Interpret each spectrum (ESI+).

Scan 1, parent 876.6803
876.688/11 874.659/4 872.639/7 819.640/9 819.418/4 817.607/7(C49H86O7P+ (C3H9N lost)) 815.588/7 808.585/8 402.402/4 307.262/5(C20H35O2+) 303.118/5 269.221/4 264.263/4 185.074/8 184.072/100 146.982/10 139.076/4 109.105/4
Call: [M+H]+ of PC O-44:6, C52H94NO7P. Observed at 11.4 min.

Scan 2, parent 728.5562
726.531/13 669.449/13 589.553/12(C39H73O3+ (C2H6NO4P lost)) 585.521/21(C39H69O3+ (C2H10NO4P lost)) 567.523/11 392.294/18(C27H38NO+) 390.281/11 363.294/11 362.279/13 340.290/12 339.286/67(C21H39O3+) 338.275/28 337.271/65(C21H37O3+) 280.272/10 279.266/11(C19H35O+) 184.071/100 146.977/24 135.111/10
Call: The ion is C41H79NO7P+. Observed at 11.6 min.

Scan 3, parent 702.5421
563.491/5 438.298/5 365.259/5 364.256/15(C18H39NO4P+) 340.288/18 339.289/82(C24H37N+•) 338.274/11 337.271/45(C21H37O3+) 313.274/8 267.291/5 266.289/6 265.174/8 185.071/5 184.072/100 177.088/10 149.130/5 122.103/6 97.104/7
Call: The ion is C39H77NO7P+. Likely class: Glycerophospholipids. Observed at 11.7 min.

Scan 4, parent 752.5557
614.557/16 613.553/16(C41H73O3+ (C2H6NO4P lost)) 612.542/11(C37H75NO3P+ (C6H4O4 lost)) 611.532/19(C41H71O3+ (C2H8NO4P lost)) 392.282/19 390.274/18 389.305/17(C28H39N+•) 388.292/21(C25H40O3+•) 387.288/35 363.284/18 362.279/28 361.273/100 337.276/12 292.297/12(C20H38N+) 287.236/13(C20H31O+) 184.071/50 133.099/12(C10H13+) 119.083/11
Call: The ion is C43H79NO7P+. Observed at 11.7 min.

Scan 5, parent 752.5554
613.552/12(C41H73O3+ (C2H6NO4P lost)) 609.517/13 390.279/29 389.302/33(C25H41O3+) 388.290/13 387.291/27(C28H37N+•) 364.268/13 363.281/14 362.278/28 361.272/100(C23H37O3+) 339.283/27 337.270/21(C21H37O3+) 331.285/12(C22H37NO+•) 203.180/11 186.075/14(C8H12NO4+) 185.075/20 184.071/40 131.084/15(C10H11+)
Call: The ion is C43H79NO7P+. Likely class: Glycerophospholipids. Observed at 11.8 min.

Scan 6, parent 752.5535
750.530/9 709.502/9 613.553/12(C41H73O3+ (C2H6NO4P lost)) 611.534/20(C41H71O3+ (C2H8NO4P lost)) 392.287/12(C20H43NO4P+) 390.276/31(C27H36NO+) 389.301/25(C25H41O3+) 387.285/21(C25H39O3+) 362.273/20 361.270/100(C23H37O3+) 337.275/23(C24H35N+•) 307.298/9(C21H39O+) 269.225/10(C20H29+) 203.179/19(C15H23+) 185.073/10 184.072/49 146.978/9 93.069/13(C7H9+)
Call: The ion is C43H79NO7P+. Likely class: Glycerophospholipids. Observed at 11.8 min.

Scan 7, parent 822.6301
822.628/32(C48H89NO7P+ precursor) 820.612/15 819.611/4 765.610/4(C46H86O6P+ (C2H3NO lost)) 763.568/13 761.566/4 759.564/4(C46H80O6P+ (C2H9NO lost)) 759.517/4 637.595/4 624.521/4 617.576/7 506.364/4 463.212/4 264.269/4 225.105/4 185.077/18 184.073/100 164.010/8(C4H7NO4P+)
Call: ether phosphatidylcholine; PC O-40:5; C48H88NO7P; [M+H]+. Observed at 11.9 min.

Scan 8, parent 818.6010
818.601/16(C48H85NO7P+ precursor) 816.690/4 816.622/12 816.589/8 776.516/5 763.563/10 761.523/7 758.516/8 757.515/7 755.488/6 635.547/6 527.264/4 309.174/5 209.114/5(C12H17O3+) 186.076/7 185.071/5 184.071/100 146.989/5
Call: ether phosphatidylcholine; PC O-40:7; C48H84NO7P; [M+H]+. Observed at 11.9 min.

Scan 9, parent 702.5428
561.520/5(C37H69O3+ (C2H8NO4P lost)) 496.456/5 495.439/7(C31H59O4+) 364.265/18 339.287/44(C21H39O3+) 338.271/13 337.274/22(C24H35N+•) 336.216/7 313.273/5 308.292/5(C20H38NO+) 280.271/7 268.287/5 265.254/9 197.090/5 185.078/8 184.071/100 146.981/7 95.082/7
Call: The ion is C39H77NO7P+. Likely class: Glycerophospholipids. Observed at 12.2 min.

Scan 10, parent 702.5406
564.567/5(C37H74NO2+ (C2H3O5P lost)) 563.506/5 562.542/8 413.204/5 364.258/19 340.293/13 339.286/56(C21H39O3+) 338.275/7 337.272/27(C21H37O3+) 279.264/12 185.077/9 184.181/5 184.073/100 142.023/5 125.131/6(C9H17+) 118.090/5 95.083/5 81.069/5(C6H9+)
Call: The ion is C39H77NO7P+. Likely class: Glycerophospholipids. Observed at 12.2 min.

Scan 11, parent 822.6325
822.640/16(C48H89NO7P+ precursor) 820.607/13 820.519/6 764.463/5 763.581/5 761.548/9 637.556/6 513.237/6 481.358/9(C25H54O6P+) 423.270/6 372.294/6 335.188/5 295.147/9(C23H19+) 221.118/5 185.072/7 184.071/100 104.107/6 86.095/7(C5H12N+)
Call: ether phosphatidylcholine; PC O-40:5; C48H88NO7P; [M+H]+. Observed at 12.4 min.

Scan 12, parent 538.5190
536.630/2 520.510/3 503.382/3 490.493/3 459.341/3 283.279/5 282.278/20(C18H36NO+) 266.270/4 265.272/26 264.268/100(C18H34N+) 254.249/4 252.265/13(C17H34N+) 236.240/6 236.209/3 221.117/2 149.132/3 121.099/3 109.099/3
Call: ceramide; Cer 18:1;O2/16:0; C34H67NO3; [M+H]+. Observed at 12.5 min.

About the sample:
Sample origin: Homo sapiens
Mass spectrometer: maXis
Method: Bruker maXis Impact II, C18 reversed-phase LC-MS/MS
Clinical group: cystic fibrosis
Extract: ethyl acetate and methanol
Material: sputum
Data set: Longitudinal CF Sputum Samples
Keywords: Cystic Fibrosis
Repository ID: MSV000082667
